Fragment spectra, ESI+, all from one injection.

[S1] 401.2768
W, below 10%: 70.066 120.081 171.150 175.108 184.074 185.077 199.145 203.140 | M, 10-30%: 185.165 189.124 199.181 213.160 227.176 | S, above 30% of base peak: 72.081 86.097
Fragments: 185.165 C10H21N2O+, 86.097 C5H12N+, 72.081 C4H10N+. C19H37N4O5+; most likely C19H36N4O5 as [M+H]+. No structure assigned. Class: Polypeptides. Retention time: 7.9 min.

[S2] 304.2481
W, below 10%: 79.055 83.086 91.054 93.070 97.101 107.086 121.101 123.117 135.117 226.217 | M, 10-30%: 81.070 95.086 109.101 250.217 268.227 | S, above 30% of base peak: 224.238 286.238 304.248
Assigned ions: 286.238 C16H32NO3+, 224.238 C15H30N+, 95.086 C7H11+. C16H34NO4+; most likely C16H33NO4 as [M+H]+. No structure assigned. Retention time: 8.1 min.

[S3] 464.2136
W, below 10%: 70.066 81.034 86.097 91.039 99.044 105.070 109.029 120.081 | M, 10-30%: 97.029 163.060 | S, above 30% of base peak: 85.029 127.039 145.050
Assigned ions: 145.050 C6H9O4+, 127.039 C6H7O3+, 85.029 C4H5O2+. C20H34NO11+; most likely C20H30O11 as [M+NH4]+. No structure assigned. Class: Organooxygen compounds. Retention time: 8.2 min.
Structure candidates for C20H30O11 [M+NH4]+, most likely first: OCC1OC(OCC2OC(OCCc3ccccc3)C(O)C(O)C2O)C(O)C(O)C1O: 0.13; Phenethyl sophoroside, OCC1OC(OC2C(OCCc3ccccc3)OC(CO)C(O)C2O)C(O)C(O)C1O: 0.07; other: 0.80

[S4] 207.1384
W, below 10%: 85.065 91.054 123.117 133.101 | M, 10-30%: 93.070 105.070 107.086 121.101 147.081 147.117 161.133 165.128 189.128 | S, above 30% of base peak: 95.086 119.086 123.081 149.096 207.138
Fragment formulas: 189.128 C13H17O+, 161.133 C12H17+, 149.096 C10H13O+, 123.081 C8H11O+, 119.086 C9H11+, 95.086 C7H11+. Ion formula C13H19O2+; adduct and structure open. Retention time: 8.0 min.
Structure candidates for C13H18O2 [M+H]+, most likely first: 4-Oxo-b-ionone, CC(=O)C=CC1=C(C)C(=O)CCC1(C)C: 0.08; 3,5,5-trimethyl-4-[(E)-3-oxobut-1-enyl]cyclohex-2-en-1-one, CC(=O)C=CC1C(C)=CC(=O)CC1(C)C: 0.05; other: 0.87

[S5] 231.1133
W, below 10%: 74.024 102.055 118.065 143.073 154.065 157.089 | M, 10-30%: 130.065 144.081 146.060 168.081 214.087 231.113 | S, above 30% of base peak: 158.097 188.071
Tetrahydroharman-3-carboxylic acid, C13H14N2O2, [M+H]+, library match (level 2). SMILES CC1NC(C(=O)O)Cc2c1[nH]c1ccccc21. Retention time: 8.1 min.

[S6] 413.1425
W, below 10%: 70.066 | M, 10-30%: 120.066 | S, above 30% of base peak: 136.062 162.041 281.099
Peaks explained: 162.041 C6H4N5O+, 136.062 C5H6N5+. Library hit: N6-Threonylcarbamoyladenosine; C15H20N6O8; [M+H]+; CC(O)C(NC(=O)Nc1ncnc2c1ncn2C1OC(CO)C(O)C1O)C(=O)O. Retention time: 8.1 min.

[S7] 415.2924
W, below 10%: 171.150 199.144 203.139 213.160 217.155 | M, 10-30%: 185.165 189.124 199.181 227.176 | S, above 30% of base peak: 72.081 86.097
Fragment formulas: 227.176 C12H23N2O2+, 199.181 C11H23N2O+, 189.124 C8H17N2O3+, 185.165 C10H21N2O+, 86.097 C5H12N+, 72.081 C4H10N+. C20H39N4O5+; most likely C20H38N4O5 as [M+H]+. No structure assigned. Retention time: 8.1 min.

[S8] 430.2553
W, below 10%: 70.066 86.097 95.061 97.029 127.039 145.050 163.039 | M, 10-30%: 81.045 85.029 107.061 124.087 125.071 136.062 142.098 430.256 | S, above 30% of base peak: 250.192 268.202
Fragments: 268.202 C14H26N3O2+, 250.192 C14H24N3O+. C20H36N3O7+; most likely C20H35N3O7 as [M+H]+. No structure assigned. Class: Fatty Acyls. Retention time: 8.1 min.
Structure candidates for C20H35N3O7 [M+H]+, most likely first: CCCCCCCC(=O)NC(COC1OC(CO)C(O)C(O)C1O)Cc1cnc[nH]1 (in silico): 0.22; other: 0.78

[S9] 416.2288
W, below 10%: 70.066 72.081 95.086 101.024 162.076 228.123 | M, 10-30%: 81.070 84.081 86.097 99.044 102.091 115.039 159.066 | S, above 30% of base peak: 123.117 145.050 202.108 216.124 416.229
Fragments: 216.124 C10H18NO4+, 202.108 C9H16NO4+, 145.050 C6H9O4+, 123.117 C9H15+. C20H34NO8+; most likely C20H33NO8 as [M+H]+. No structure assigned. Retention time: 8.0 min.

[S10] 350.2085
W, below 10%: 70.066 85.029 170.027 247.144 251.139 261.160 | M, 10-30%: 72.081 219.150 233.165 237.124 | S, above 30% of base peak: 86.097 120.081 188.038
Peaks explained: 233.165 C14H21N2O+, 219.150 C13H19N2O+, 120.081 C8H10N+, 86.097 C5H12N+. C18H28N3O4+; most likely C18H27N3O4 as [M+H]+. No structure assigned. Retention time: 8.1 min.
Structure candidates for C18H27N3O4 [M+H]+, most likely first: Leu-Phe-Ala, CC(C)CC(N)C(=O)NC(Cc1ccccc1)C(=O)NC(C)C(=O)O: 0.06; Phe-Leu-Ala, CC(C)CC(NC(=O)C(N)Cc1ccccc1)C(=O)NC(C)C(=O)O: 0.04; other: 0.90

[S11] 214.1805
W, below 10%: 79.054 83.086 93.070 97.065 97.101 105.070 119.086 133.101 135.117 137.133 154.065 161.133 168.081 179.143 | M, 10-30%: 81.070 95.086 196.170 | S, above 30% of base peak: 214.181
Assigned ions: 196.170 C12H22NO+, 95.086 C7H11+, 81.070 C6H9+. C12H24NO2+; most likely C12H23NO2 as [M+H]+. No structure assigned. Retention time: 8.1 min.
Structure candidates for C12H23NO2 [M+H]+, most likely first: 12-aminododec-5-enoic acid, NCCCCCCC=CCCCC(=O)O: 0.44; other: 0.56

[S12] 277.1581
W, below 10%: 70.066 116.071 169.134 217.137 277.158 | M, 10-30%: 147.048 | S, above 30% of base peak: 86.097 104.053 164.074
Fragment formulas: 164.074 C6H14NO2S+, 86.097 C5H12N+. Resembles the [M+H]+ spectrum of Leu-met (CSCCC(NC(=O)C(N)CC(C)C)C(=O)O, m/z 263.1424); the precursor differs by +CH2. That gives C12H24N2O3S ([M+H]+). Probably one more CH2 (methylated form or homolog); the site is not known. Treat the relationship as a lead only. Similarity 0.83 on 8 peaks. Retention time: 8.0 min.

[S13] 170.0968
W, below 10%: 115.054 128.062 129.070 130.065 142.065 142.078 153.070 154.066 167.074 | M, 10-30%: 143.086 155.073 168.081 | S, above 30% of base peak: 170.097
Fragments: 154.066 C11H8N+, 153.070 C12H9+, 143.086 C11H11+, 142.065 C10H8N+, 130.065 C9H8N+, 129.070 C10H9+. Ion formula C12H12N+; adduct and structure open. Retention time: 8.0 min.

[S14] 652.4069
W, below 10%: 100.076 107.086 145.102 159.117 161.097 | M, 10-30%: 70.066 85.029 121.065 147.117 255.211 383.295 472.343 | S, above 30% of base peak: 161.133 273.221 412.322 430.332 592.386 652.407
Assigned ions: 592.386 C33H54NO8+, 430.332 C27H44NO3+, 412.322 C27H42NO2+, 273.221 C19H29O+, 255.211 C19H27+, 161.133 C12H17+. C35H58NO10+; most likely C35H57NO10 as [M+H]+. No structure assigned. Class: Steroids and steroid derivatives. Retention time: 8.2 min.
Structure candidates for C35H57NO10 [M+H]+, most likely first: CC(=O)OC1CC(CO)CNC12OC1CC3C4CCC5CC(OC6OC(CO)C(O)C(O)C6O)CCC5(C)C4CCC3(C)C1C2C (in silico): 0.11; other: 0.89

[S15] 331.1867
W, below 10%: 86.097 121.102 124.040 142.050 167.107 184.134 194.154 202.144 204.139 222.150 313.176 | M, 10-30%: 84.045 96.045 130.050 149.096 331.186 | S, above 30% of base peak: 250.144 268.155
Fragments: 268.155 C14H22NO4+, 250.144 C14H20NO3+. C15H27N2O6+; most likely C15H26N2O6 as [M+H]+. No structure assigned. Retention time: 8.1 min.

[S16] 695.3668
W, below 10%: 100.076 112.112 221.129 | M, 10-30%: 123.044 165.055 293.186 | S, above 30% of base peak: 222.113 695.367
Assigned ions: 222.113 C12H16NO3+, 123.044 C7H7O2+. Ion formula C37H51N4O9+; adduct and structure open. Class: Phenols. Retention time: 8.1 min.

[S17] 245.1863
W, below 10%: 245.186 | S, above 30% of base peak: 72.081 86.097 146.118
Peaks explained: 146.118 C7H16NO2+, 72.081 C4H10N+. C12H25N2O3+; most likely C12H24N2O3 as [M+H]+. No structure assigned. Class: Carboxylic acids and derivatives. Retention time: 8.0 min.

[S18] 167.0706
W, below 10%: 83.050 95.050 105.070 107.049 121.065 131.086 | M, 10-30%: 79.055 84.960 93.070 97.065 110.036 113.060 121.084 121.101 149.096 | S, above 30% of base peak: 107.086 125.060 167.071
Peaks explained: 125.060 C7H9O2+, 97.065 C6H9O+, 93.070 C7H9+, 79.055 C6H7+. Ion formula C9H11O3+; adduct and structure open. Retention time: 8.0 min.

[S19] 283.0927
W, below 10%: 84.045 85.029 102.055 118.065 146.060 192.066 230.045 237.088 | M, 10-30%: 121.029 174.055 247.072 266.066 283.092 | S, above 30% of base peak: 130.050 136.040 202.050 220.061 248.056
Main product ions: 248.056 C12H10NO5+, 220.061 C11H10NO4+, 202.050 C11H8NO3+, 174.055 C10H8NO2+, 136.040 C7H6NO2+, 130.050 C5H8NO3+. Ion formula C12H15N2O6+; adduct and structure open. Class: Carboxylic acids and derivatives. Retention time: 8.1 min.

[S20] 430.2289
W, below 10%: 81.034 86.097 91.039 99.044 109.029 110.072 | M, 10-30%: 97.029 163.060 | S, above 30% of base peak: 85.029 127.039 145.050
Main product ions: 145.050 C6H9O4+, 85.029 C4H5O2+. C17H36NO11+; most likely C17H32O11 as [M+NH4]+. No structure assigned. Class: Fatty Acyls. Retention time: 8.0 min.
Structure candidates for C17H32O11 [M+NH4]+, most likely first: CCCCCOC1OC(CO)C(OC2OC(CO)C(O)C(O)C2O)C(O)C1O: 0.07; CCCC(C)OC1OC(COC2OC(CO)C(O)C(O)C2O)C(O)C(O)C1O: 0.04; Isopentyl gentiobioside, CC(C)CCOC1OC(COC2OC(CO)C(O)C(O)C2O)C(O)C(O)C1O: 0.03; other: 0.86

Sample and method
Species named by the depositors: Solanum lycopersicum
MS platform: Q Exactive
Extract: methanol-water (1:1)
Method: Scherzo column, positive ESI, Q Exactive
Project: Tomato Endophyte Positive Mode
Tags: Tomato, Endophyte
Repository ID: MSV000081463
